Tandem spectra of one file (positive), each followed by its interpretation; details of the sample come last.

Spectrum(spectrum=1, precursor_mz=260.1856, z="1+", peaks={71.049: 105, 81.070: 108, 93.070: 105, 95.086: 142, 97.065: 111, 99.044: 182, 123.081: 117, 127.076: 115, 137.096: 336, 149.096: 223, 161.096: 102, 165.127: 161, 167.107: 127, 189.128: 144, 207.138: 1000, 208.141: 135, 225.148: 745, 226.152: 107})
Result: Ion C13H26NO4+, likely [M+NH4]+ of C13H22O4; structure open. Observed at 181 s.
Peak assignments: m/z 225.148 C13H21O3+ (loss of H2O + NH3); m/z 207.138 C13H19O2+ (loss of 2 H2O + NH3); m/z 189.128 C13H17O+ (loss of H9NO3); m/z 167.107 C10H15O2+ (loss of C3H11NO2); m/z 165.127 C11H17O+ (loss of C2H9NO3); m/z 161.096 C11H13O+ (loss of C2H13NO3); m/z 149.096 C10H13O+; m/z 137.096 C9H13O+; m/z 127.076 C7H11O2+; m/z 123.081 C8H11O+; m/z 99.044 C5H7O2+; m/z 97.065 C6H9O+; m/z 95.086 C7H11+; m/z 93.070 C7H9+; m/z 81.070 C6H9+; m/z 71.049 C4H7O+

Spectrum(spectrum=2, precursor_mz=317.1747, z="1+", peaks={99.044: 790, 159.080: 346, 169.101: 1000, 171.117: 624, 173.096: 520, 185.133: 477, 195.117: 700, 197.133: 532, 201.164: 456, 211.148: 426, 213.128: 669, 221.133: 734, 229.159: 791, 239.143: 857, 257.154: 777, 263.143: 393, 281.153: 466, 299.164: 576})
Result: Composition C19H25O4+; not identified further. Observed at 182 s.
Peak assignments: m/z 299.164 C19H23O3+ (loss of H2O); m/z 281.153 C19H21O2+ (loss of 2 H2O); m/z 263.143 C19H19O+ (loss of 3 H2O); m/z 257.154 C17H21O2+ (loss of C2H4O2); m/z 239.143 C17H19O+ (loss of C2H6O3); m/z 229.159 C16H21O+ (loss of C3H4O3); m/z 221.133 C17H17+ (loss of C2H8O4); m/z 213.128 C15H17O+; m/z 211.148 C16H19+; m/z 201.164 C15H21+; m/z 197.133 C15H17+; m/z 195.117 C15H15+; m/z 185.133 C14H17+; m/z 173.096 C12H13O+; m/z 171.117 C13H15+; m/z 169.101 C13H13+; m/z 159.080 C11H11O+; m/z 99.044 C5H7O2+

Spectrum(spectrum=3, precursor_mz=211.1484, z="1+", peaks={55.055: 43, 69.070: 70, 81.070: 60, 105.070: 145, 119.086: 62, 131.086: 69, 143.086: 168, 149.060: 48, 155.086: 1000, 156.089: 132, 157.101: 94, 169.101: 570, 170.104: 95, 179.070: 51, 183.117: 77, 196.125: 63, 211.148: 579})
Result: Tentative composition C16H19+. May be an in-source fragment of scan 2. Observed at 183 s.
Peak assignments: m/z 211.148 C16H19+ precursor; m/z 183.117 C14H15+ (loss of C2H4); m/z 169.101 C13H13+ (loss of C3H6); m/z 157.101 C12H13+ (loss of C4H6); m/z 155.086 C12H11+ (loss of C4H8); m/z 143.086 C11H11+ (loss of C5H8); m/z 131.086 C10H11+ (loss of C6H8); m/z 119.086 C9H11+ (loss of C7H8); m/z 105.070 C8H9+; m/z 81.070 C6H9+; m/z 69.070 C5H9+; m/z 55.055 C4H7+

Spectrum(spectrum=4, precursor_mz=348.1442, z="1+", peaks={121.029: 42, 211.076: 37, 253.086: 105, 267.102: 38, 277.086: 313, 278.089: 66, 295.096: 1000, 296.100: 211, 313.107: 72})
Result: Ion C18H22NO6+, likely [M+NH4]+ of C18H18O6; structure open. Observed at 180 s.
Peak assignments: m/z 313.107 C18H17O5+ (loss of H2O + NH3); m/z 295.096 C18H15O4+ (loss of 2 H2O + NH3); m/z 277.086 C18H13O3+ (loss of H9NO3); m/z 253.086 C16H13O3+ (loss of C2H9NO3); m/z 121.029 C7H5O2+
Ranked candidates for C18H18O6 [M+NH4]+: 0.09 O=C(O)CCc1ccc(Oc2cc(CCC(=O)O)ccc2O)cc1; 0.08 O=C(O)CCc1ccc(O)c(-c2cc(CCC(=O)O)ccc2O)c1; 0.03 O=C(O)CC(c1cccc(O)c1)C(CC(=O)O)c1cccc(O)c1 (in silico); 0.80 other

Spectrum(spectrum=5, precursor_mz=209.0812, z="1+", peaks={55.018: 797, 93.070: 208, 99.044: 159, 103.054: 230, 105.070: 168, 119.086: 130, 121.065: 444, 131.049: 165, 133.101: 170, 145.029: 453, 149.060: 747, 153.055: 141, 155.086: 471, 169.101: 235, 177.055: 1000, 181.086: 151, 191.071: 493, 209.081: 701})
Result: Formula C11H12O4, ion [M+H]+. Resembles Sinapaldehyde (COc1cc(C=CC=O)cc(OC)c1O) but not peak for peak; possibly an isomer. Belongs to Benzenoids > Phenols. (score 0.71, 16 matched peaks). Observed at 180 s.
Peak assignments: m/z 209.081 C11H13O4+ precursor; m/z 191.071 C11H11O3+ (loss of H2O); m/z 177.055 C10H9O3+ (loss of CH4O); m/z 153.055 C8H9O3+ (loss of C3H4O); m/z 149.060 C9H9O2+ (loss of C2H4O2); m/z 145.029 C9H5O2+ (loss of C2H8O2); m/z 131.049 C9H7O+ (loss of C2H6O3); m/z 121.065 C8H9O+ (loss of C3H4O3); m/z 103.054 C8H7+; m/z 93.070 C7H9+; m/z 55.018 C3H3O+

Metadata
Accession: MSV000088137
